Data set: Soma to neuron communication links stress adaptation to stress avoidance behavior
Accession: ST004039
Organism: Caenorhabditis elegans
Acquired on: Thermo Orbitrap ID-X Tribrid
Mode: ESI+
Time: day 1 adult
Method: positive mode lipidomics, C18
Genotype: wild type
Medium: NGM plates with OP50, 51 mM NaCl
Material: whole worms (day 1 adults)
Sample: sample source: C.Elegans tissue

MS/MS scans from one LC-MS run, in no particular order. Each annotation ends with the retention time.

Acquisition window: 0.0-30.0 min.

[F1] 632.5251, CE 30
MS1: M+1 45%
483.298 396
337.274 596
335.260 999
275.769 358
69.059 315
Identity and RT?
Ion formula C39H70NO5+; adduct and structure open. Eluted at 12.96 min.
Fragment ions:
  335.260 C24H33N+•
  337.274 C21H37O3+

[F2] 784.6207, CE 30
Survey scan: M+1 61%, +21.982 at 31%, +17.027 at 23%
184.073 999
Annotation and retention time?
C45H87NO7P+; most likely C45H86NO7P as [M+H]+. No structure assigned. Eluted at 14.18 min.
Fragment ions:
  184.073 C5H15NO4P+

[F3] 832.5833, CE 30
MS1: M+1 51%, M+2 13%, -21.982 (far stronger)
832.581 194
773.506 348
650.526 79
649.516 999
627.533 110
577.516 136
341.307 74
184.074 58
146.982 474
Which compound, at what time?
Ion formula C46H84NNaO8P+; adduct and structure open. Class: Glycerophospholipids. Eluted at 13.51 min.
Fragment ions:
  146.982 C2H5NaO4P+
  577.516 C35H70NaO4+
  627.533 C41H71O4+
  773.506 C43H75NaO8P+ (loss of C3H9N)
  832.581 C46H84NNaO8P+ (precursor)

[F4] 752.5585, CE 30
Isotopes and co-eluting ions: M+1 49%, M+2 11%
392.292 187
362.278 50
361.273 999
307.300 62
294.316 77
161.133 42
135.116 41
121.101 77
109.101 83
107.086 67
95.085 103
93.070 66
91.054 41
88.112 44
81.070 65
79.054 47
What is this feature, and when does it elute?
Level 3: C43H78NO7P | [M+H]+ | PE O-38:5 or isomer. Eluted at 14.85 min.
Fragment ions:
  91.054 C7H7+
  93.070 C7H9+
  95.085 C7H11+
  107.086 C8H11+
  109.101 C8H13+
  121.101 C9H13+
  135.116 C10H15+
  161.133 C12H17+
  361.273 C23H37O3+
  392.292 C20H43NO4P+

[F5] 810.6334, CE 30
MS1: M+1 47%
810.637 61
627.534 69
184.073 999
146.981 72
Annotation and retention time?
Ion formula C47H89NO7P+; adduct and structure open. Eluted at 15.06 min.
Fragment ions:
  184.073 C5H15NO4P+
  627.534 C41H71O4+ (loss of C6H18NO3P)
  810.637 C47H89NO7P+ (precursor)

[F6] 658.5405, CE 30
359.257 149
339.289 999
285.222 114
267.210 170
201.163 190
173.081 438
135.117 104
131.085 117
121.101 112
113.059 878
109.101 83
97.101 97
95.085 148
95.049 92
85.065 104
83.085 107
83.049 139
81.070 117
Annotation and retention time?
Tentative composition C41H72NO5+. Eluted at 14.39 min.
Fragment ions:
  81.070 C6H9+
  83.049 C5H7O+
  83.085 C6H11+
  85.065 C5H9O+
  95.049 C6H7O+
  95.085 C7H11+
  97.101 C7H13+
  109.101 C8H13+
  113.059 C6H9O2+
  121.101 C9H13+
  131.085 C10H11+
  135.117 C10H15+
  173.081 C8H13O4+
  201.163 C15H21+
  267.210 C20H27+
  339.289 C21H39O3+
  359.257 C23H35O3+

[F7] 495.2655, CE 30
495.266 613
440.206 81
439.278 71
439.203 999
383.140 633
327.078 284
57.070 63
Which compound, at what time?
Ion formula C30H40O4P+; adduct and structure open. Eluted at 14.27 min.
Fragment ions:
  57.070 C4H9+
  327.078 C18H16O4P+ (loss of C12H24)
  383.140 C22H24O4P+ (loss of C8H16)
  439.203 C26H32O4P+ (loss of C4H8)
  495.266 C30H40O4P+ (precursor)

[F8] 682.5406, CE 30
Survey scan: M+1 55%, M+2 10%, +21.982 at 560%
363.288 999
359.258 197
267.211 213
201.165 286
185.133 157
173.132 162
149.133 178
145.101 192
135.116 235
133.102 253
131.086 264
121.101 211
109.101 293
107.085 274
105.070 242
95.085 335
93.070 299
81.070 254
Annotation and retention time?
Tentative composition C43H72NO5+. Eluted at 13.13 min.
Fragment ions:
  81.070 C6H9+
  93.070 C7H9+
  95.085 C7H11+
  105.070 C8H9+
  107.085 C8H11+
  109.101 C8H13+
  121.101 C9H13+
  131.086 C10H11+
  133.102 C10H13+
  135.116 C10H15+
  145.101 C11H13+
  149.133 C11H17+
  173.132 C13H17+
  267.211 C20H27+
  359.258 C23H35O3+
  363.288 C23H39O3+

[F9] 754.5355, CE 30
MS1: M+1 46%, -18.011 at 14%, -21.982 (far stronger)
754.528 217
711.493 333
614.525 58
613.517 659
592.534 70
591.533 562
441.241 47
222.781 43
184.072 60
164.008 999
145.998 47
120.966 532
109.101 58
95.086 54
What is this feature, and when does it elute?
Ion formula C40H78NNaO8P+; adduct and structure open. Eluted at 14.60 min.
Fragment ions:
  95.086 C7H11+
  109.101 C8H13+
  145.998 C2H6NNaO3P+
  164.008 C2H8NNaO4P+
  591.533 C38H71O4+ (loss of C2H7NNaO4P)
  613.517 C38H70NaO4+ (loss of C2H8NO4P)
  711.493 C38H73NaO8P+ (loss of C2H5N)
  754.528 C40H78NNaO8P+ (precursor)

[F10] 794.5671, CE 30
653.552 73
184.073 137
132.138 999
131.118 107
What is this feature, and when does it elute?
Ion formula C43H82NNaO8P+; adduct and structure open. This ion alone may not settle the call. Eluted at 14.22 min.
Fragment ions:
  132.138 C7H18NO+

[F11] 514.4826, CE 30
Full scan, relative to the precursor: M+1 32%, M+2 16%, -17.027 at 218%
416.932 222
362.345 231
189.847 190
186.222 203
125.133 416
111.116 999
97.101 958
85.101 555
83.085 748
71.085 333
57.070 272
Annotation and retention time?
Ion formula C31H64NO4+; adduct and structure open. Eluted at 14.83 min.
Fragment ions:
  57.070 C4H9+
  71.085 C5H11+
  83.085 C6H11+
  85.101 C6H13+
  97.101 C7H13+
  111.116 C8H15+
  125.133 C9H17+

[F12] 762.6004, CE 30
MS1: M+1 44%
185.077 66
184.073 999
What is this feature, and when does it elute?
phosphatidylcholine; PC 34:0; C42H84NO8P; [M+H]+. Eluted at 15.05 min.
Fragment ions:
  184.073 C5H15NO4P+

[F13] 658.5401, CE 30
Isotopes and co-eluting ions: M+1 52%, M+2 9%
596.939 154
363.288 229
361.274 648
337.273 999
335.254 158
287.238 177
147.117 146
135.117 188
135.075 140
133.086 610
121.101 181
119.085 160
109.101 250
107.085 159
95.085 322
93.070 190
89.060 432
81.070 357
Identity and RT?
C41H72NO5+; most likely C41H68O5 as [M+NH4]+. No structure assigned. Eluted at 13.61 min.
Fragment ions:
  81.070 C6H9+
  93.070 C7H9+
  95.085 C7H11+
  107.085 C8H11+
  109.101 C8H13+
  119.085 C9H11+
  121.101 C9H13+
  135.117 C10H15+
  147.117 C11H15+
  337.273 C21H37O3+
  361.274 C23H37O3+
  363.288 C23H39O3+

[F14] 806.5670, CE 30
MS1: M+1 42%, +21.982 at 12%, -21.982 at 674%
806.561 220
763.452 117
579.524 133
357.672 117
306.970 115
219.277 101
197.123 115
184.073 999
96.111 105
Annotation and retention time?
Level 3: PC 38:6 | C46H80NO8P | [M+H]+. Only the total of carbons and double bonds is known. Eluted at 13.61 min.
Fragment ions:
  184.073 C5H15NO4P+
  806.561 C46H81NO8P+ (precursor)

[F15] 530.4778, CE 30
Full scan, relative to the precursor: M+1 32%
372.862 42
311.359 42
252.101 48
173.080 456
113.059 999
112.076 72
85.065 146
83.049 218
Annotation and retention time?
Ion formula C31H64NO5+; adduct and structure open. Eluted at 14.69 min.
Fragment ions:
  83.049 C5H7O+
  85.065 C5H9O+
  113.059 C6H9O2+
  173.080 C8H13O4+

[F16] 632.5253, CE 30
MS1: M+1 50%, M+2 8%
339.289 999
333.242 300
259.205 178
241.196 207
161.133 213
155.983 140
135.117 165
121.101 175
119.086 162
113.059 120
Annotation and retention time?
Tentative composition C39H70NO5+. Eluted at 13.51 min.
Fragment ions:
  113.059 C6H9O2+
  119.086 C9H11+
  121.101 C9H13+
  135.117 C10H15+
  161.133 C12H17+
  241.196 C18H25+
  259.205 C18H27O+
  333.242 C21H33O3+
  339.289 C21H39O3+

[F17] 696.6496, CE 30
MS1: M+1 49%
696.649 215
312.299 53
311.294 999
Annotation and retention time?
Ion formula C43H86NO5+; adduct and structure open. Eluted at 14.70 min.
Fragment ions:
  311.294 C20H39O2+
  696.649 C43H86NO5+ (precursor)

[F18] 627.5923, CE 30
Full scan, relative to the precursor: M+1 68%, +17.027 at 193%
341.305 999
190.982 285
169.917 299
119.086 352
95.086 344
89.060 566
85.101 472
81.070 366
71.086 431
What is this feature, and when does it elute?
C39H79O5+ fits the precursor and fragments; [M+H]+ of C39H78O5. Structure not assigned. Eluted at 14.30 min.
Fragment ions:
  71.086 C5H11+
  81.070 C6H9+
  85.101 C6H13+
  95.086 C7H11+
  341.305 C21H41O3+

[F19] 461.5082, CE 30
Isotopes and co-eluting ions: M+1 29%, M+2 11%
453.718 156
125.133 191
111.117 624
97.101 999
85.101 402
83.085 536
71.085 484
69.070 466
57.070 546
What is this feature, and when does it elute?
The ion is best explained as C33H65+. Eluted at 14.35 min.
Fragment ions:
  57.070 C4H9+
  69.070 C5H9+
  71.085 C5H11+
  83.085 C6H11+
  85.101 C6H13+
  97.101 C7H13+
  111.117 C8H15+
  125.133 C9H17+

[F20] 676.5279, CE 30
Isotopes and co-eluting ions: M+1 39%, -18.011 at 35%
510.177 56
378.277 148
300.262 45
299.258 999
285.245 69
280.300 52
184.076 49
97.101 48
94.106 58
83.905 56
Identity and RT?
C37H75NO7P+; most likely C37H74NO7P as [M+H]+. No structure assigned. Eluted at 14.60 min.
Fragment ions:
  97.101 C7H13+
  184.076 C12H10NO+
  280.300 C19H38N+
  299.258 C18H35O3+
  378.277 C19H41NO4P+

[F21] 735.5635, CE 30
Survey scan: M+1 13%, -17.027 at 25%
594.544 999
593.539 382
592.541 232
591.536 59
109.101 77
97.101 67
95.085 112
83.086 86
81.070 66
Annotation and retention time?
Ion formula C39H80N2O8P+; adduct and structure open. This ion alone may not settle the call. Eluted at 14.61 min.
Fragment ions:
  81.070 C6H9+
  83.086 C6H11+
  95.085 C7H11+
  97.101 C7H13+
  109.101 C8H13+
  592.541 C34H75NO4P+ (loss of C5H5NO4)
  594.544 C37H72NO4+ (loss of C2H8NO4P)

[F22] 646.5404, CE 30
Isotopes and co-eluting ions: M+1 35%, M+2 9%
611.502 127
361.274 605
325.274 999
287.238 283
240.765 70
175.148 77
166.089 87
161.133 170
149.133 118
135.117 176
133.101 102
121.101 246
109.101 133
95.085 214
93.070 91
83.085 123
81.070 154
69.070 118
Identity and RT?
Fragments are those of a diacylglycerol. Mass fits DG 17:1_20:4, C40H68O5, as [M+NH4]+. Eluted at 14.65 min.
Fragment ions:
  69.070 C5H9+
  81.070 C6H9+
  83.085 C6H11+
  93.070 C7H9+
  95.085 C7H11+
  109.101 C8H13+
  121.101 C9H13+
  133.101 C10H13+
  135.117 C10H15+
  161.133 C12H17+
  175.148 C13H19+
  325.274 C20H37O3+
  361.274 C23H37O3+
  611.502 C40H67O4+ (loss of H2O + NH3)

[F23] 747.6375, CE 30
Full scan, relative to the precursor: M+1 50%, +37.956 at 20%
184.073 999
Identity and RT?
sphingomyelin; SM 37:0;O2; C42H87N2O6P; [M+H]+. Eluted at 14.96 min.
Fragment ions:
  184.073 C5H15NO4P+

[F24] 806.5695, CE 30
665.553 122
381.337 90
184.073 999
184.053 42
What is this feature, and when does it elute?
Ion formula C46H81NO8P+; adduct and structure open. Eluted at 14.30 min.
Fragment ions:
  184.073 C5H15NO4P+

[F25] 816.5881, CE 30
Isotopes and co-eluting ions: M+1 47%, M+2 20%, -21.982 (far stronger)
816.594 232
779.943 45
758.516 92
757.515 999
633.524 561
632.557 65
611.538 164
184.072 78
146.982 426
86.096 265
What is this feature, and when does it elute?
C46H84NNaO7P+; most likely C46H84NO7P as [M+Na]+. No structure assigned. Eluted at 13.44 min.
Fragment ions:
  86.096 C5H12N+
  146.982 C2H5NaO4P+
  632.557 C38H75NNaO4+ (loss of C8H9O3P)
  633.524 C43H69O3+ (loss of C3H15NNaO4P)
  757.515 C43H75NaO7P+ (loss of C3H9N)
  816.594 C46H84NNaO7P+ (precursor)

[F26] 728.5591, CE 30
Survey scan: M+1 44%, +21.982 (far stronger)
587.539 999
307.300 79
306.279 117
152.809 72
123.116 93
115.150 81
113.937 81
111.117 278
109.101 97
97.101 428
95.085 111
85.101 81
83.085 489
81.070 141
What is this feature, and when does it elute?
C41H79NO7P+; most likely C41H78NO7P as [M+H]+. No structure assigned. Eluted at 13.83 min.
Fragment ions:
  81.070 C6H9+
  83.085 C6H11+
  85.101 C6H13+
  95.085 C7H11+
  97.101 C7H13+
  109.101 C8H13+
  111.117 C8H15+
  123.116 C9H15+
  306.279 C20H36NO+
  587.539 C39H71O3+ (loss of C2H8NO4P)

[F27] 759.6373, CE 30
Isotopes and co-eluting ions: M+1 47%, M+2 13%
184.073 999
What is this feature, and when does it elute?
Lipid SM 38:1;O2 (C43H87N2O6P, [M+H]+); chains and positions are not fixed. Eluted at 15.08 min.
Fragment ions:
  184.073 C5H15NO4P+

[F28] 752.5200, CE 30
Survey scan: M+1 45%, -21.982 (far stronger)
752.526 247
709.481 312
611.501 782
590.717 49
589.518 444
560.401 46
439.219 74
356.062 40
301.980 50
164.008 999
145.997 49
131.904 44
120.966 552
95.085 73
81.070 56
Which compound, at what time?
C40H76NNaO8P+; most likely C40H76NO8P as [M+Na]+. No structure assigned. Eluted at 12.92 min.
Fragment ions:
  81.070 C6H9+
  95.085 C7H11+
  145.997 C2H6NNaO3P+
  164.008 C2H8NNaO4P+
  589.518 C38H69O4+ (loss of C2H7NNaO4P)
  752.526 C40H76NNaO8P+ (precursor)

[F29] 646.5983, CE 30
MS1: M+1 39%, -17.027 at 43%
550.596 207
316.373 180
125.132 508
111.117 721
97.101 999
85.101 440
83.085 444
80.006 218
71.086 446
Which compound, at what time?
Tentative composition C38H80NO6+. This ion alone may not settle the call. Eluted at 12.97 min.
Fragment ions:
  71.086 C5H11+
  83.085 C6H11+
  85.101 C6H13+
  97.101 C7H13+
  111.117 C8H15+
  125.132 C9H17+
